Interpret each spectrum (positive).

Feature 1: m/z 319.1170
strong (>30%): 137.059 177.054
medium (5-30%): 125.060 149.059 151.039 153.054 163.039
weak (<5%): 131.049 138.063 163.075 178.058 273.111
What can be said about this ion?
Ion formula C17H19O6+; adduct and structure open. RT 581 s.
Peaks: 125.060 C7H9O2+ | 137.059 C8H9O2+ | 149.059 C9H9O2+ | 151.039 C8H7O3+ | 153.054 C8H9O3+ | 163.039 C9H7O3+ | 177.054 C10H9O3+

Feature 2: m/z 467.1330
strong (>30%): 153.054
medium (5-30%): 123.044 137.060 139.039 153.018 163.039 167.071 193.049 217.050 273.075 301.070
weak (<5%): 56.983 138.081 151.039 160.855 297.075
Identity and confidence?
Ion formula C25H23O9+; adduct and structure open. RT 582 s.
Peaks: 123.044 C7H7O2+ | 137.060 C8H9O2+ | 139.039 C7H7O3+ | 151.039 C8H7O3+ | 153.018 C7H5O4+ | 153.054 C8H9O3+ | 163.039 C9H7O3+ | 167.071 C9H11O3+ | 193.049 C10H9O4+ | 217.050 C12H9O4+ | 273.075 C15H13O5+ | 301.070 C16H13O6+

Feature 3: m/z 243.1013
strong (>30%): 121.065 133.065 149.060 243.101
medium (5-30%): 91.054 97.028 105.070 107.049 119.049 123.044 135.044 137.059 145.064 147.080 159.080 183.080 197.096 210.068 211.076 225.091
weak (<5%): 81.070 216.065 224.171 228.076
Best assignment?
Ion formula C15H15O3+; adduct and structure open. Class: Stilbenes. RT 582 s.
Peaks: 91.054 C7H7+ | 97.028 C5H5O2+ | 105.070 C8H9+ | 107.049 C7H7O+ | 119.049 C8H7O+ | 121.065 C8H9O+ | 123.044 C7H7O2+ | 133.065 C9H9O+ | 135.044 C8H7O2+ | 137.059 C8H9O2+ | 145.064 C10H9O+ | 147.080 C10H11O+ | 149.060 C9H9O2+ | 159.080 C11H11O+ | 183.080 C13H11O+ | 197.096 C14H13O+ | 211.076 C14H11O2+ | 225.091 C15H13O2+ | 243.101 precursor

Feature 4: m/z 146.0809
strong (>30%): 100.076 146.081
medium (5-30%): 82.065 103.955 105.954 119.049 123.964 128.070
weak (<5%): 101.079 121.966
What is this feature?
Likely formula C6H11NO3 ([M+H]+, ion C6H12NO3+). Class: Carboxylic acids and derivatives. RT 583 s.
Peaks: 82.065 C5H8N+ | 100.076 C5H10NO+ | 128.070 C6H10NO2+ | 146.081 precursor
Ranked candidates for C6H11NO3 [M+H]+: CN1CC(O)CC1C(=O)O: 0.05 | O=C(O)C1CCC(O)CN1: 0.05 | O=C(O)C1CC(O)CCN1: 0.03 | none of these: 0.87

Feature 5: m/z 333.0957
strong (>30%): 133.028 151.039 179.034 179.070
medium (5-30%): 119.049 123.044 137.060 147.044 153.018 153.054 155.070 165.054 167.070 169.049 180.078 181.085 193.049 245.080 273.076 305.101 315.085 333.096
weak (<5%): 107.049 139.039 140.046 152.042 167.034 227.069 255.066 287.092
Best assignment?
Likely formula C17H16O7 ([M+H]+, ion C17H17O7+). Class: Isoflavonoids. RT 584 s.
Peaks: 119.049 C8H7O+ | 123.044 C7H7O2+ | 133.028 C8H5O2+ | 137.060 C8H9O2+ | 147.044 C9H7O2+ | 151.039 C8H7O3+ | 153.018 C7H5O4+ | 153.054 C8H9O3+ | 155.070 C8H11O3+ | 165.054 C9H9O3+ | 167.034 C8H7O4+ | 167.070 C9H11O3+ | 169.049 C8H9O4+ | 179.034 C9H7O4+ | 179.070 C10H11O3+ | 181.085 C10H13O3+ | 193.049 C10H9O4+ | 245.080 C14H13O4+ | 273.076 C15H13O5+ | 305.101 C16H17O6+ | 315.085 C17H15O6+ | 333.096 precursor

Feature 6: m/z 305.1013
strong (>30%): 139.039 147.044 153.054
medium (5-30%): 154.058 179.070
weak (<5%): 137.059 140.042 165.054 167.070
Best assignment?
Ion formula C16H17O6+; adduct and structure open. Class: Isoflavonoids. RT 584 s.
Peaks: 137.059 C8H9O2+ | 139.039 C7H7O3+ | 147.044 C9H7O2+ | 153.054 C8H9O3+ | 167.070 C9H11O3+ | 179.070 C10H11O3+

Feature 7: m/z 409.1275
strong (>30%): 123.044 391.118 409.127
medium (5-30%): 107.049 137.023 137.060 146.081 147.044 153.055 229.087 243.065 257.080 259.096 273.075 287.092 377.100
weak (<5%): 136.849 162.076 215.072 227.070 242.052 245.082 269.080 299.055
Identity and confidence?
Ion formula probably C23H21O7+. RT 585 s.
Peaks: 107.049 C7H7O+ | 123.044 C7H7O2+ | 137.023 C7H5O3+ | 137.060 C8H9O2+ | 147.044 C9H7O2+ | 153.055 C8H9O3+ | 227.070 C14H11O3+ | 243.065 C14H11O4+ | 257.080 C15H13O4+ | 259.096 C15H15O4+ | 269.080 C16H13O4+ | 273.075 C15H13O5+ | 287.092 C16H15O5+ | 299.055 C16H11O6+ | 377.100 C22H17O6+ | 391.118 C23H19O6+ | 409.127 precursor

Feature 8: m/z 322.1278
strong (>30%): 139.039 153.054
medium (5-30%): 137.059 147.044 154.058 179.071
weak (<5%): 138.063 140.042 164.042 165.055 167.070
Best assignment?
Ion formula C16H20NO6+; adduct and structure open. RT 585 s.
Peaks: 137.059 C8H9O2+ | 139.039 C7H7O3+ | 147.044 C9H7O2+ | 153.054 C8H9O3+ | 165.055 C9H9O3+ | 167.070 C9H11O3+ | 179.071 C10H11O3+

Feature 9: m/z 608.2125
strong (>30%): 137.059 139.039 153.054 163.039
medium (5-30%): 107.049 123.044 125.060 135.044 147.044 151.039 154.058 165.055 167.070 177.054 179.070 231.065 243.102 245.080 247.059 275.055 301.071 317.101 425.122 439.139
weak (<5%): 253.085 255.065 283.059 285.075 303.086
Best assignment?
Likely formula C32H30O11 ([M+NH4]+, ion C32H34NO11+). RT 585 s.
Peaks: 107.049 C7H7O+ | 123.044 C7H7O2+ | 125.060 C7H9O2+ | 135.044 C8H7O2+ | 137.059 C8H9O2+ | 139.039 C7H7O3+ | 147.044 C9H7O2+ | 151.039 C8H7O3+ | 153.054 C8H9O3+ | 163.039 C9H7O3+ | 165.055 C9H9O3+ | 167.070 C9H11O3+ | 177.054 C10H9O3+ | 179.070 C10H11O3+ | 231.065 C13H11O4+ | 243.102 C15H15O3+ | 245.080 C14H13O4+ | 247.059 C13H11O5+ | 275.055 C14H11O6+ | 301.071 C16H13O6+ | 303.086 C16H15O6+ | 317.101 C17H17O6+ | 425.122 C23H21O8+ | 439.139 C24H23O8+

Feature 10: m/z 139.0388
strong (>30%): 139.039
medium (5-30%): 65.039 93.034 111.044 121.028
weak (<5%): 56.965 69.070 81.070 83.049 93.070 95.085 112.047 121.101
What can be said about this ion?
Ion formula C7H7O3+; adduct and structure open. May be an in-source fragment. RT 587 s.
Peaks: 65.039 C5H5+ | 83.049 C5H7O+ | 93.034 C6H5O+ | 111.044 C6H7O2+ | 121.028 C7H5O2+ | 139.039 precursor

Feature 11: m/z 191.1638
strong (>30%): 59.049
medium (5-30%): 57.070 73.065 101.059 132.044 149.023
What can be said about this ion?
Likely formula C10H22O3 ([M+H]+, ion C10H23O3+). Class: Organooxygen compounds. RT 587 s.
Peaks: 57.070 C4H9+ | 59.049 C3H7O+ | 73.065 C4H9O+ | 101.059 C5H9O2+
Ranked candidates for C10H22O3 [M+H]+: 1-(1-butoxypropan-2-yloxy)propan-2-ol, CCCCOCC(C)OCC(C)O: 0.17 | 3-(3-butoxypropoxy)propan-1-ol, CCCCOCCCOCCCO (in silico): 0.03 | none of these: 0.80

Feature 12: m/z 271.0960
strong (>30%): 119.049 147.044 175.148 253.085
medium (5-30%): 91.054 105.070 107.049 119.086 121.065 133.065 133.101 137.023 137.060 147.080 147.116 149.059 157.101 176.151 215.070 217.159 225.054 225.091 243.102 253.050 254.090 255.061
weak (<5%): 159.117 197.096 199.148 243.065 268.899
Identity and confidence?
Ion formula C16H15O4+; adduct and structure open. RT 587 s.
Peaks: 91.054 C7H7+ | 105.070 C8H9+ | 107.049 C7H7O+ | 119.049 C8H7O+ | 119.086 C9H11+ | 121.065 C8H9O+ | 133.065 C9H9O+ | 137.023 C7H5O3+ | 137.060 C8H9O2+ | 147.044 C9H7O2+ | 147.080 C10H11O+ | 149.059 C9H9O2+ | 157.101 C12H13+ | 215.070 C13H11O3+ | 225.054 C14H9O3+ | 225.091 C15H13O2+ | 243.102 C15H15O3+ | 253.085 C16H13O3+

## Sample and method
The study covers: Bacteria, Fungi
MS platform: Q Exactive Plus
Sample: method: reverse phase LC-MS/MS, Q Exactive Plus; extract: 50% methanol soak; material: wood shavings extract
Project: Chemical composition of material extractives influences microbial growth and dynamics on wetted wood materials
Tags: metabolomics, built environment, wood
